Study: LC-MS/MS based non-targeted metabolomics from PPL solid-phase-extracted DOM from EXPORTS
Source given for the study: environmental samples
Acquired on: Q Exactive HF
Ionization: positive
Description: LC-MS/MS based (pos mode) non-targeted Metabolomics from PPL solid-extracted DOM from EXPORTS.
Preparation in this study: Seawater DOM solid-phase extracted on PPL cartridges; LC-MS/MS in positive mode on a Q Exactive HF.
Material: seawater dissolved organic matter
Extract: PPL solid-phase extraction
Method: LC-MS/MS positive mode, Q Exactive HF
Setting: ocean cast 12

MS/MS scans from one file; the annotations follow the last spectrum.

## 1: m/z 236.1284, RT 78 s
118.9005;0.02
146.0958;0.02
162.0910;0.03 <C10H12NO+ loss of C3H6O2>
176.0699;0.02
190.0867;0.05 <C11H12NO2+ loss of C2H6O>
190.1227;0.04 <C12H16NO+ loss of CH2O2>
194.0817;0.02 <C10H12NO3+ loss of C3H6>
204.1027;0.02 <C12H14NO2+ loss of CH4O>
212.9365;0.02
217.9774;0.06
218.0809;0.04
218.1172;0.08 <C13H16NO2+ loss of H2O>
218.1545;0.03
236.1287;1.00 <C13H18NO3+ (precursor)>
## 2: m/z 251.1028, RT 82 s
151.0869;0.05 <C8H11N2O+>
161.1082;0.10 <C10H13N2+ loss of C2H2O4>
162.0909;0.04 <C10H12NO+ loss of C2H3NO3>
189.1027;0.14 <C11H13N2O+ loss of CH2O3>
190.0865;0.05 <C11H12NO2+ loss of CH3NO2>
191.0824;0.04 <C10H11N2O2+ loss of C2H4O2>
205.0992;0.09
207.1131;0.12 <C11H15N2O2+ loss of CO2>
215.0807;0.06
219.1139;0.11
223.1072;0.05
233.0925;0.32 <C12H13N2O3+ loss of H2O>
233.1277;0.16
251.1026;1.00 <C12H15N2O4+ (precursor)>
## 3: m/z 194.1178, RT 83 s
58.0657;0.05 <C3H8N+>
120.0811;0.02 <C8H10N+ loss of C3H6O2>
121.0889;0.04 <C8H11N+•>
135.0445;0.17 <C8H7O2+ loss of C3H9N>
135.0554;0.02
147.1168;0.02
148.0391;0.02
148.0758;0.05 <C9H10NO+ loss of C2H6O>
148.1119;0.04 <C10H14N+ loss of CH2O2>
152.0699;0.03
166.0863;0.04 <C9H12NO2+ loss of C2H4>
176.0703;0.10
176.1076;0.11 <C11H14NO+ loss of H2O>
194.1175;1.00 <C11H16NO2+ (precursor)>
## 4: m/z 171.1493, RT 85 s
55.0549;0.13 <C4H7+>
69.0700;0.03
72.0450;0.92 <C3H6NO+ loss of C6H13N>
83.0494;0.04 <C5H7O+ loss of C4H12N2>
83.0861;0.27 <C6H11+ loss of C3H8N2O>
89.0715;0.96 <C3H9N2O+ loss of C6H10>
89.9406;0.04
97.0652;0.04 <C6H9O+ loss of C3H10N2>
107.9509;0.03
111.0443;0.07
125.0598;0.04
139.0586;0.05
148.9772;0.10
171.1493;1.00 <C9H19N2O+ (precursor)>
## 5: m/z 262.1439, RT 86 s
84.0386;0.01
87.9745;0.01
136.0760;0.02 <C8H10NO+>
152.0709;0.02 <C8H10NO2+>
188.0714;0.01 <C11H10NO2+ loss of C4H10O>
188.1073;0.02 <C12H14NO+ loss of C3H6O2>
190.0876;0.01 <C11H12NO2+ loss of C4H8O>
216.1038;0.03
216.1378;0.02
218.1183;0.02 <C13H16NO2+ loss of C2H4O>
219.7837;0.04
244.1344;0.04 <C15H18NO2+ loss of H2O>
247.1194;0.01
262.1446;1.00 <C15H20NO3+ (precursor)>
## 6: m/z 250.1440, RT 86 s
124.0757;0.04 <C7H10NO+>
140.0715;0.01 <C7H10NO2+>
176.0711;0.02 <C10H10NO2+ loss of C4H10O>
176.1071;0.04 <C11H14NO+ loss of C3H6O2>
186.1271;0.01
190.0866;0.02 <C11H12NO2+ loss of C3H8O>
190.1230;0.02 <C12H16NO+ loss of C2H4O2>
200.0710;0.03
204.1024;0.03 <C12H14NO2+ loss of C2H6O>
206.1182;0.03 <C12H16NO2+ loss of C2H4O>
220.0728;0.02
232.0964;0.04
232.1334;0.04 <C14H18NO2+ loss of H2O>
250.1438;1.00 <C14H20NO3+ (precursor)>
## 7: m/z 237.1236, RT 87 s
125.1076;0.50 <C7H13N2+>
135.0806;0.05 <C9H11O+>
138.0549;0.07 <C7H8NO2+ loss of C5H9NO>
175.1232;0.09 <C11H15N2+ loss of CH2O3>
187.0502;0.05
191.0688;0.05
191.1193;0.14 <C11H15N2O+ loss of CH2O2>
192.1019;0.10 <C11H14NO2+ loss of CH3NO>
205.0606;0.08
209.1279;0.05
219.0763;0.09
219.1131;0.23 <C12H15N2O2+ loss of H2O>
219.1494;0.04
237.1241;1.00 <C12H17N2O3+ (precursor)>
## 8: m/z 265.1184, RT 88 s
163.0755;0.03 <C10H11O2+>
173.1084;0.04 <C11H13N2+ loss of C2H4O4>
174.1146;0.04
176.1070;0.03 <C11H14NO+ loss of C2H3NO3>
191.1181;0.05 <C11H15N2O+ loss of C2H2O3>
203.1176;0.04 <C12H15N2O+ loss of CH2O3>
219.1146;0.14
220.0975;0.04 <C12H14NO3+ loss of CH3NO>
220.7433;0.05
221.1276;0.03
233.0938;0.04 <C12H13N2O3+ loss of CH4O>
247.1075;0.26 <C13H15N2O3+ loss of H2O>
247.1438;0.10
265.1188;1.00 <C13H17N2O4+ (precursor)>
## 9: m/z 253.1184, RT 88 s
119.0852;0.06 <C9H11+>
120.0809;0.07 <C8H10N+>
193.0981;0.07 <C10H13N2O2+ loss of C2H4O2>
203.0818;0.07 <C11H11N2O2+ loss of CH6O2>
207.1127;0.12 <C11H15N2O2+ loss of CH2O2>
208.0977;0.09 <C11H14NO3+ loss of CH3NO>
217.0969;0.13 <C12H13N2O2+ loss of 2 H2O>
217.9983;0.17
221.0919;0.14 <C11H13N2O3+ loss of CH4O>
221.1279;0.09
235.1081;0.31 <C12H15N2O3+ loss of H2O>
235.1437;0.08
236.0900;0.07
253.1187;1.00 <C12H17N2O4+ (precursor)>
## 10: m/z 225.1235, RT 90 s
105.0707;0.07 <C8H9+>
107.0857;0.07 <C8H11+>
109.0651;0.08 <C7H9O+>
124.0761;0.11 <C7H10NO+>
136.0757;0.11 <C8H10NO+ loss of C3H7NO2>
166.0859;0.08 <C9H12NO2+ loss of C2H5NO>
179.0824;0.12 <C9H11N2O2+ loss of C2H6O>
180.1020;0.19 <C10H14NO2+ loss of CH3NO>
193.0972;0.09 <C10H13N2O2+ loss of CH4O>
197.0960;0.06
207.0783;0.09
207.1132;0.20 <C11H15N2O2+ loss of H2O>
208.0971;0.08 <C11H14NO3+ loss of NH3>
225.1236;1.00 <C11H17N2O3+ (precursor)>
## 11: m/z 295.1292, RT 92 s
147.0809;0.08 <C10H11O+>
231.1124;0.12
232.0962;0.08
233.1288;0.11 <C13H17N2O2+ loss of CH2O3>
235.1076;0.09 <C12H15N2O3+ loss of C2H4O2>
249.1245;0.15 <C13H17N2O3+ loss of CH2O2>
250.1068;0.07
251.1382;0.07
259.1082;0.10 <C14H15N2O3+ loss of 2 H2O>
277.0812;0.16
277.1186;0.36 <C14H17N2O4+ loss of H2O>
277.1557;0.10
278.1011;0.08
295.1294;1.00 <C14H19N2O5+ (precursor)>
## 12: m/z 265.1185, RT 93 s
173.1073;0.04 <C11H13N2+ loss of C2H4O4>
176.1072;0.03 <C11H14NO+ loss of C2H3NO3>
205.0974;0.04 <C11H13N2O2+ loss of C2H4O2>
206.0821;0.03 <C11H12NO3+ loss of C2H5NO>
219.1138;0.14 <C12H15N2O2+ loss of CH2O2>
220.0961;0.03
221.1287;0.12 <C12H17N2O2+ loss of CO2>
233.0934;0.03 <C12H13N2O3+ loss of CH4O>
237.1234;0.03 <C12H17N2O3+ loss of CO>
247.0743;0.03
247.1080;0.30 <C13H15N2O3+ loss of H2O>
247.1445;0.08
248.0915;0.03
265.1190;1.00 <C13H17N2O4+ (precursor)>
## 13: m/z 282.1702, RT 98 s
74.0974;0.08 <C4H12N+>
162.0920;0.04 <C10H12NO+>
174.0914;0.04
176.0706;0.04
190.0864;0.04
192.1033;0.04 <C11H14NO2+ loss of C4H10O2>
208.1346;0.06 <C12H18NO2+ loss of C3H6O2>
218.0826;0.05
222.0763;0.04
222.1495;0.04 <C13H20NO2+ loss of C2H4O2>
236.0943;0.06
264.0893;0.07
264.1254;0.05
282.1715;1.00 <C15H24NO4+ (precursor)>
## 14: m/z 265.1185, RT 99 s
110.0607;0.05 <C6H8NO+>
176.1067;0.05 <C11H14NO+ loss of C2H3NO3>
191.0700;0.05 <C11H11O3+ loss of C2H6N2O>
205.0978;0.06 <C11H13N2O2+ loss of C2H4O2>
219.1149;0.10
220.0973;0.08 <C12H14NO3+ loss of CH3NO>
221.1298;0.07 <C12H17N2O2+ loss of CO2>
230.0820;0.05 <C13H12NO3+ loss of H2O + NH3>
233.0935;0.05 <C12H13N2O3+ loss of CH4O>
237.1241;0.06 <C12H17N2O3+ loss of CO>
247.1085;0.25 <C13H15N2O3+ loss of H2O>
247.1447;0.12
248.0920;0.08 <C13H14NO4+ loss of NH3>
265.1197;1.00 <C13H17N2O4+ (precursor)>
## 15: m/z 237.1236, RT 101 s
136.0760;0.09 <C8H10NO+>
149.0962;0.08 <C10H13O+ loss of C2H4N2O2>
177.1033;0.09 <C10H13N2O+ loss of C2H4O2>
191.0705;0.10 <C11H11O3+ loss of CH6N2>
192.1024;0.09 <C11H14NO2+ loss of CH3NO>
193.0982;0.09 <C10H13N2O2+ loss of C2H4O>
205.0968;0.17 <C11H13N2O2+ loss of CH4O>
209.1293;0.07 <C11H17N2O2+ loss of CO>
219.0406;0.07
219.0764;0.13
219.1130;0.21 <C12H15N2O2+ loss of H2O>
219.1500;0.13
220.0971;0.09 <C12H14NO3+ loss of NH3>
237.1245;1.00 <C12H17N2O3+ (precursor)>
## 16: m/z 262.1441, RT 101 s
170.0987;0.01
174.0918;0.02 <C11H12NO+ loss of C4H8O2>
212.1080;0.02 <C14H14NO+ loss of CH6O2>
216.1022;0.04 <C13H14NO2+ loss of C2H6O>
216.1389;0.02 <C14H18NO+ loss of CH2O2>
217.0965;0.02
218.1535;0.02
224.2274;0.02
244.1337;0.04 <C15H18NO2+ loss of H2O>
262.1437;1.00 <C15H20NO3+ (precursor)>
## 17: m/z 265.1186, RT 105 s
162.0916;0.06 <C10H12NO+>
174.0913;0.06 <C11H12NO+ loss of C2H5NO3>
219.1149;0.13
219.1496;0.07
220.0972;0.07 <C12H14NO3+ loss of CH3NO>
221.1291;0.07 <C12H17N2O2+ loss of CO2>
229.0972;0.05 <C13H13N2O2+ loss of 2 H2O>
233.0919;0.09 <C12H13N2O3+ loss of CH4O>
233.1276;0.07
237.1236;0.06 <C12H17N2O3+ loss of CO>
247.0723;0.05
247.1080;0.34 <C13H15N2O3+ loss of H2O>
247.1442;0.31
265.1190;1.00 <C13H17N2O4+ (precursor)>
## 18: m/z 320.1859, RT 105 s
74.0972;0.04 <C4H12N+>
98.0605;0.03 <C5H8NO+>
217.0967;0.03
224.2449;0.03
230.1547;0.05 <C15H20NO+ loss of C3H6O3>
246.1492;0.22 <C15H20NO2+ loss of C3H6O2>
258.1502;0.03 <C16H20NO2+ loss of C2H6O2>
261.0874;0.08
274.1091;0.03
302.1061;0.03
302.1429;0.03
302.1768;0.04 <C18H24NO3+ loss of H2O>
303.0991;0.07
320.1866;1.00 <C18H26NO4+ (precursor)>
## 19: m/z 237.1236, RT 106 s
117.0704;0.03 <C9H9+>
120.0815;0.11 <C8H10N+>
149.0596;0.03 <C9H9O2+ loss of C3H8N2O>
163.0752;0.04 <C10H11O2+ loss of C2H6N2O>
177.1023;0.05 <C10H13N2O+ loss of C2H4O2>
191.0704;0.05 <C11H11O3+ loss of CH6N2>
191.1193;0.13 <C11H15N2O+ loss of CH2O2>
192.1017;0.06 <C11H14NO2+ loss of CH3NO>
205.0973;0.06 <C11H13N2O2+ loss of CH4O>
219.0782;0.03
219.1145;0.10 <C12H15N2O2+ loss of H2O>
219.1494;0.03
220.0972;0.04 <C12H14NO3+ loss of NH3>
237.1235;1.00 <C12H17N2O3+ (precursor)>
## 20: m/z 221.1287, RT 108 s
73.0475;0.08
91.0582;0.11
105.0702;0.04 <C8H9+>
119.0855;0.04 <C9H11+>
133.0651;0.03 <C9H9O+ loss of C3H8N2O>
133.1012;0.04 <C10H13+ loss of C2H4N2O2>
147.0803;0.06 <C10H11O+ loss of C2H6N2O>
175.0750;0.07 <C11H11O2+ loss of CH6N2>
175.1230;0.06 <C11H15N2+ loss of CH2O2>
193.0987;0.04 <C10H13N2O2+ loss of C2H4>
193.1339;0.15 <C11H17N2O+ loss of CO>
203.0842;0.03
203.1184;0.17 <C12H15N2O+ loss of H2O>
221.1288;1.00 <C12H17N2O2+ (precursor)>

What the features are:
1 (236.1284): Composition C13H18NO3+; not identified further.
2 (251.1028): Composition C12H15N2O4+; not identified further.
3 (194.1178): Composition C11H16NO2+; not identified further.
4 (171.1493): Likely formula C9H18N2O ([M+H]+, ion C9H19N2O+).
Structure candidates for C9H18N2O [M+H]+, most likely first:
- 3-Cyclohexyl-1,1-dimethylurea, CN(C)C(=O)NC1CCCCC1: 0.43
- other: 0.57
5 (262.1439): Composition C15H20NO3+; not identified further.
6 (250.1440): Composition C14H20NO3+; not identified further.
7 (237.1236): Composition C12H17N2O3+; not identified further.
8 (265.1184): Composition C13H17N2O4+; not identified further.
9 (253.1184): Composition C12H17N2O4+; not identified further.
Structure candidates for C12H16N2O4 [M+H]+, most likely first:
- 3-ethyl-2,5-pyrazinedipropanoic acid, CCc1nc(CCC(=O)O)cnc1CCC(=O)O: 0.16
- 4-[2-(2,6-dioxopiperidin-4-yl)ethyl]piperidine-2,6-dione, O=C1CC(CCC2CC(=O)NC(=O)C2)CC(=O)N1: 0.06
- other: 0.78
10 (225.1235): Likely formula C11H16N2O3 ([M+H]+, ion C11H17N2O3+).
11 (295.1292): Composition C14H19N2O5+; not identified further.
12 (265.1185): Composition C13H17N2O4+; not identified further.
13 (282.1702): Composition C15H24NO4+; not identified further.
14 (265.1185): Composition C13H17N2O4+; not identified further.
15 (237.1236): Composition C12H17N2O3+; not identified further.
16 (262.1441): Likely formula C15H19NO3 ([M+H]+, ion C15H20NO3+).
Structure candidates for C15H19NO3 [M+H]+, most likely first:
- Ximoprofen, CC(C(=O)O)c1ccc(C2CCCC(=NO)C2)cc1: 0.13
- other: 0.87
17 (265.1186): Composition C13H17N2O4+; not identified further.
18 (320.1859): Composition C18H26NO4+; not identified further.
19 (237.1236): Composition C12H17N2O3+; not identified further.
20 (221.1287): Composition C12H17N2O2+; not identified further.
